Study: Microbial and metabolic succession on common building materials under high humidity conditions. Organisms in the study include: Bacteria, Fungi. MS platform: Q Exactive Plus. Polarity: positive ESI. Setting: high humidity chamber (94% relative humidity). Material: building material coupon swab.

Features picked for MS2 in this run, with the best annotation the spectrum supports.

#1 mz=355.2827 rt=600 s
dominant, >70%: 95.0857 [C7H11+]. major, 30-70%: 69.0703 [C5H9+], 81.0703 [C6H9+], 83.0860 [C6H11+], 109.1013 [C8H13+]. minor, 10-30%: 57.0705 [C4H9+], 67.0547 [C5H7+], 71.0859 [C5H11+], 85.1016 [C6H13+], 97.1012 [C7H13+], 133.1013 [C10H13+], 161.0957 [C11H13O+], 175.1481 [C13H19+], 177.0907 [C11H13O2+], 249.1850. trace, <10%: 55.0548 [C4H7+], 59.0499 [C3H7O+], 90.9827, 91.0542 [C7H7+], 93.0928, 135.1165 [C10H15+], 137.1320 [C10H17+], 176.1191.
Assignment: Composition C21H39O4+; not identified further. (p = 1.00)

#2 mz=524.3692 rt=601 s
dominant, >70%: 184.0728 [C5H15NO4P+]. major, 30-70%: 104.1071 [C5H14NO+]. minor, 10-30%: 86.0967 [C5H12N+]. trace, <10%: 60.0814, 105.1105, 124.9997, 185.0764, 328.2651, 341.3032, 346.2758, 506.3616, 524.3694 [precursor].
Assignment: Lipid: LPC 18:0 (C26H54NO7P, [M+H]+).

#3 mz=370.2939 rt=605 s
dominant, >70%: 81.0703 [C6H9+], 95.0857 [C7H11+]. major, 30-70%: 67.0547, 79.0546 [C6H7+], 93.0701 [C7H9+], 107.0856 [C8H11+], 109.1011 [C8H13+], 119.0854 [C9H11+], 121.1011 [C9H13+], 135.1164 [C10H15+], 149.1320 [C11H17+], 159.1163 [C12H15+], 173.1318 [C13H17+], 261.2206 [C18H29O+]. minor, 10-30%: 69.0704, 91.0545 [C7H7+], 105.0702 [C8H9+], 117.0700 [C9H9+], 123.1165 [C9H15+], 131.0852 [C10H11+], 133.1010 [C10H13+], 145.1005 [C11H13+], 147.1163 [C11H15+], 161.1318 [C12H17+], 163.1475 [C12H19+], 175.1483 [C13H19+], 177.1638, 187.1476, 201.1632, 243.2096 [C18H27+], 262.2253, 335.2568. trace, <10%: 82.0734, 83.0858 [C6H11+], 129.0546, 137.1317.
Assignment: [M+NH4]+ of C21H36O4. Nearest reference: MG 18:3; the fit is partial.

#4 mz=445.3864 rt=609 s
dominant, >70%: 81.0703 [C6H9+], 95.0857 [C7H11+]. major, 30-70%: 67.0547 [C5H7+], 100.1122, 109.1010 [C8H13+]. minor, 10-30%: 69.0705 [C5H9+], 75.0266, 83.0860 [C6H11+], 97.1014 [C7H13+], 123.1168 [C9H15+]. trace, <10%: 55.0549 [C4H7+], 74.0676, 79.0547 [C6H7+], 85.0650 [C5H9O+], 101.0710, 107.0856 [C8H11+], 121.1015 [C9H13+], 131.9130, 135.1165 [C10H15+], 137.1325 [C10H17+], 148.8196, 149.1331 [C11H17+], 170.8392, 265.2208, 265.2535, 340.2358, 373.3455 [C26H45O+], 391.3549 [C26H47O2+].
Assignment: Ion C26H53O5+, likely [M+H]+ of C26H52O5; structure open. (p = 0.97)

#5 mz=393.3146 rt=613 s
dominant, >70%: 69.0703 [C5H9+], 249.1623 [C19H21+]. major, 30-70%: 83.0857 [C6H11+], 149.0228, 157.1011 [C12H13+], 250.1707 [C19H22+•], 251.1779 [C19H23+], 375.3028 [C28H39+]. minor, 10-30%: 57.0704 [C4H9+], 81.0702 [C6H9+], 95.0855 [C7H11+], 114.0914, 150.0265, 175.1117 [C12H15O+], 197.1334 [C15H17+], 209.1328 [C16H17+], 223.1481 [C17H19+], 235.1484 [C18H19+]. trace, <10%: 55.0550 [C4H7+], 75.0265, 107.0859 [C8H11+], 109.1013 [C8H13+], 123.1164 [C9H15+], 171.1164 [C13H15+], 195.1170 [C15H15+], 221.1313 [C17H17+], 252.1819, 290.2084, 295.9369, 300.1934, 305.2273 [C23H29+], 376.3050.
Assignment: Composition C28H41O+; not identified further. (p = 0.97)

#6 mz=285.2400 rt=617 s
dominant, >70%: 285.2416 [precursor]. major, 30-70%: 57.0705 [C4H9+], 75.0266, 81.0703 [C6H9+], 95.0857 [C7H11+], 109.1013 [C8H13+]. minor, 10-30%: 67.0548 [C5H7+], 69.0704 [C5H9+], 71.0860 [C5H11+], 93.0368, 242.2306. trace, <10%: 83.0859 [C6H11+], 85.1014 [C6H13+], 85.9632, 90.9976, 111.1163 [C8H15+], 123.1166 [C9H15+], 140.0695.
Assignment: Composition C17H33O3+; not identified further. (p = 1.00)

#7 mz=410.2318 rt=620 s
dominant, >70%: 364.2249 [C24H30NO2+]. minor, 10-30%: 252.1006 [C16H14NO2+], 365.2285. trace, <10%: 69.0701, 81.0702 [C6H9+], 83.0855, 95.0856, 105.0704, 109.1013, 291.6826, 368.2594, 369.2603.
Assignment: Composition C25H32NO4+; not identified further. (p = 0.94)

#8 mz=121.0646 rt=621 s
dominant, >70%: 121.0647 [precursor]. minor, 10-30%: 91.0545 [C7H7+], 93.0703 [C7H9+], 95.0493 [C6H7O+]. trace, <10%: 59.0496, 79.0546 [C6H7+], 88.9353, 115.8969.
Assignment: Composition C8H9O+; not identified further. Class: Benzene and substituted derivatives. (p = 1.00)

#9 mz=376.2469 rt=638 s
dominant, >70%: 330.2411 [C21H32NO2+]. minor, 10-30%: 162.0545 [C9H8NO2+], 274.1792 [C17H24NO2+], 331.2447. trace, <10%: 262.1797, 288.1952.
Assignment: Ion C22H34NO4+, likely [M+H]+ of C22H33NO4; structure open. (p = 0.93)

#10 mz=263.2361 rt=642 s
dominant, >70%: 81.0703 [C6H9+], 95.0858 [C7H11+]. major, 30-70%: 67.0548 [C5H7+], 109.1012 [C8H13+], 245.2260 [C18H29+], 263.2365 [precursor]. minor, 10-30%: 79.0547 [C6H7+], 83.0859 [C6H11+], 93.0703 [C7H9+], 107.0857 [C8H11+], 119.0856 [C9H11+], 121.1011 [C9H13+], 123.1168 [C9H15+], 133.1006 [C10H13+], 135.1167 [C10H15+], 147.1166 [C11H15+], 149.1321 [C11H17+], 161.1320 [C12H17+], 163.1476 [C12H19+], 175.1472 [C13H19+]. trace, <10%: 55.0549, 57.0706 [C4H9+], 69.0704 [C5H9+], 75.0265, 91.0544 [C7H7+], 97.1014 [C7H13+], 99.0805 [C6H11O+], 105.0700 [C8H9+], 111.0805, 137.1325 [C10H17+], 151.1482 [C11H19+], 161.0591, 165.1634 [C12H21+], 177.1642, 189.1640, 246.2283.
Assignment: Composition C18H31O+; not identified further. Class: Fatty Acyls. (p = 1.00)

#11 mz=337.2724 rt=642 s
dominant, >70%: 81.0703 [C6H9+], 95.0857 [C7H11+]. major, 30-70%: 67.0548 [C5H7+], 69.0704 [C5H9+], 109.1013 [C8H13+], 337.2718 [precursor]. minor, 10-30%: 55.0549 [C4H7+], 79.0546 [C6H7+], 83.0861 [C6H11+], 93.0701 [C7H9+], 97.1015 [C7H13+], 107.0854 [C8H11+], 121.1011 [C9H13+], 123.1168 [C9H15+], 133.1011 [C10H13+], 135.1169 [C10H15+], 147.1160 [C11H15+], 149.1321 [C11H17+], 245.2263 [C18H29+], 263.2368 [C18H31O+]. trace, <10%: 57.0341 [C3H5O+], 57.0704, 71.0860, 91.0547 [C7H7+], 97.0649 [C6H9O+], 105.0703 [C8H9+], 111.0805, 113.9366, 119.0860 [C9H11+], 137.1324 [C10H17+], 161.1322 [C12H17+], 163.1485 [C12H19+], 175.1484, 177.1644, 293.7750, 297.8581.
Assignment: Composition C21H37O3+; not identified further. (p = 1.00)

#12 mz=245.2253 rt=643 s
dominant, >70%: 245.2257 [precursor]. major, 30-70%: 161.1325 [C12H17+]. minor, 10-30%: 81.0704 [C6H9+], 95.0858 [C7H11+], 107.0856 [C8H11+], 121.1011 [C9H13+], 133.1011 [C10H13+], 147.1166 [C11H15+], 149.1322 [C11H17+], 163.1480 [C12H19+], 175.1481 [C13H19+]. trace, <10%: 55.0549 [C4H7+], 67.0549 [C5H7+], 79.0545 [C6H7+], 91.0547 [C7H7+], 93.0700 [C7H9+], 109.1011 [C8H13+], 119.0856 [C9H11+], 123.1167 [C9H15+], 128.1459, 135.1172 [C10H15+], 177.1639 [C13H21+].
Assignment: Composition C18H29+; not identified further. (p = 1.00)

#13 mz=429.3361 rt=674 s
dominant, >70%: 69.0705 [C5H9+]. minor, 10-30%: 81.0705 [C6H9+], 83.0860 [C6H11+], 95.0859 [C7H11+], 147.1169 [C11H15+]. trace, <10%: 57.0706 [C4H9+], 71.0861 [C5H11+], 72.9212, 93.0406, 113.9402, 133.1010 [C10H13+], 148.8196, 157.1015 [C12H13+], 161.1312, 175.1491, 199.1483 [C15H19+], 296.7355.
Assignment: Composition C28H45O3+; not identified further. (p = 0.95)

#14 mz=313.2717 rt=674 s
dominant, >70%: 95.0857 [C7H11+], 313.2723 [precursor]. major, 30-70%: 57.0706 [C4H9+], 71.0860 [C5H11+], 81.0703 [C6H9+], 85.1015 [C6H13+], 109.1012 [C8H13+]. minor, 10-30%: 55.0548 [C4H7+], 57.0341 [C3H5O+], 67.0547 [C5H7+], 69.0705 [C5H9+], 83.0859 [C6H11+], 91.0545 [C7H7+], 97.1014 [C7H13+], 123.1168 [C9H15+], 257.2481 [C16H33O2+]. trace, <10%: 53.9457, 55.0571, 71.0495, 72.9203, 85.0650, 89.0599, 90.0232, 103.0754 [C5H11O2+], 111.1169, 117.0910, 125.1318, 137.1326 [C10H17+], 137.9621, 149.0234, 192.8017, 241.7828.
Assignment: Composition C19H37O3+; not identified further. Class: Glycerolipids. (p = 1.00)

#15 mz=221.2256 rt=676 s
dominant, >70%: 95.0858 [C7H11+]. major, 30-70%: 67.0548 [C5H7+], 81.0703 [C6H9+], 109.1013 [C8H13+]. trace, <10%: 54.9901, 55.0549 [C4H7+], 63.9755, 69.0704 [C5H9+], 79.9044, 82.9216, 83.0860 [C6H11+], 87.0446, 90.9959, 123.1171 [C9H15+], 148.8150, 221.2262 [precursor].
Assignment: Composition C16H29+; not identified further. (p = 1.00)

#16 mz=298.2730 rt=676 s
dominant, >70%: 57.0706 [C4H9+], 71.0860 [C5H11+], 95.0858 [C7H11+], 257.2463 [C16H33O2+]. major, 30-70%: 67.0548 [C5H7+], 69.0704 [C5H9+], 81.0703 [C6H9+], 83.0859 [C6H11+], 85.1016 [C6H13+], 89.0600, 103.0756 [C5H11O2+], 109.1012 [C8H13+]. minor, 10-30%: 55.0549 [C4H7+], 97.1013 [C7H13+], 117.0911 [C6H13O2+], 123.1169 [C9H15+], 256.2629 [C16H34NO+]. trace, <10%: 75.0445 [C3H7O2+], 87.0444 [C4H7O2+], 93.0701 [C7H9+], 97.0650 [C6H9O+], 101.0600 [C5H9O2+], 107.0852 [C8H11+], 111.0802 [C7H11O+], 121.1013 [C9H13+], 125.0961 [C8H13O+], 131.1064 [C7H15O2+], 135.1164 [C10H15+], 139.1115 [C9H15O+], 145.1218 [C8H17O2+], 149.1323 [C11H17+], 159.1379 [C9H19O2+], 173.1536 [C10H21O2+], 187.1692 [C11H23O2+], 258.2514, 275.2579.
Assignment: Composition C18H36NO2+; not identified further. (p = 1.00)

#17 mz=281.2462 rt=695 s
dominant, >70%: 69.0704 [C5H9+], 83.0859 [C6H11+], 95.0857 [C7H11+], 97.1014 [C7H13+]. major, 30-70%: 67.0547 [C5H7+], 81.0703 [C6H9+], 109.1012 [C8H13+], 119.0855 [C9H11+], 121.1012 [C9H13+], 133.1008 [C10H13+], 147.1164 [C11H15+], 150.0260, 161.1318, 245.2258 [C18H29+]. minor, 10-30%: 55.0549 [C4H7+], 57.0705 [C4H9+], 91.0544 [C7H7+], 93.0701 [C7H9+], 97.0651 [C6H9O+], 105.0701 [C8H9+], 107.0856 [C8H11+], 111.1168 [C8H15+], 123.1167 [C9H15+], 135.1165 [C10H15+], 137.0956 [C9H13O+], 137.1321 [C10H17+], 149.0230, 149.1322 [C11H17+], 151.1110 [C10H15O+], 163.1476 [C12H19+], 165.1268 [C11H17O+], 175.1476, 179.1423 [C12H19O+], 189.1630, 221.2258 [C16H29+], 263.2365 [C18H31O+].
Assignment: Composition C18H33O2+; not identified further. Class: Fatty Acyls. (p = 1.00)

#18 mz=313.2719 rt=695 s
dominant, >70%: 91.0546 [C7H7+], 313.2727 [precursor]. major, 30-70%: 57.0706 [C4H9+], 71.0861 [C5H11+], 81.0704 [C6H9+], 95.0858 [C7H11+], 149.0230. minor, 10-30%: 57.0342 [C3H5O+], 67.0548 [C5H7+], 69.0705 [C5H9+], 83.0861 [C6H11+], 85.1015 [C6H13+], 97.1014 [C7H13+], 109.1012 [C8H13+], 123.1170 [C9H15+], 257.2473 [C16H33O2+]. trace, <10%: 55.0548 [C4H7+], 89.0599, 92.0578, 103.0755, 111.1170, 150.0265.
Assignment: Composition C19H37O3+; not identified further. (p = 1.00)
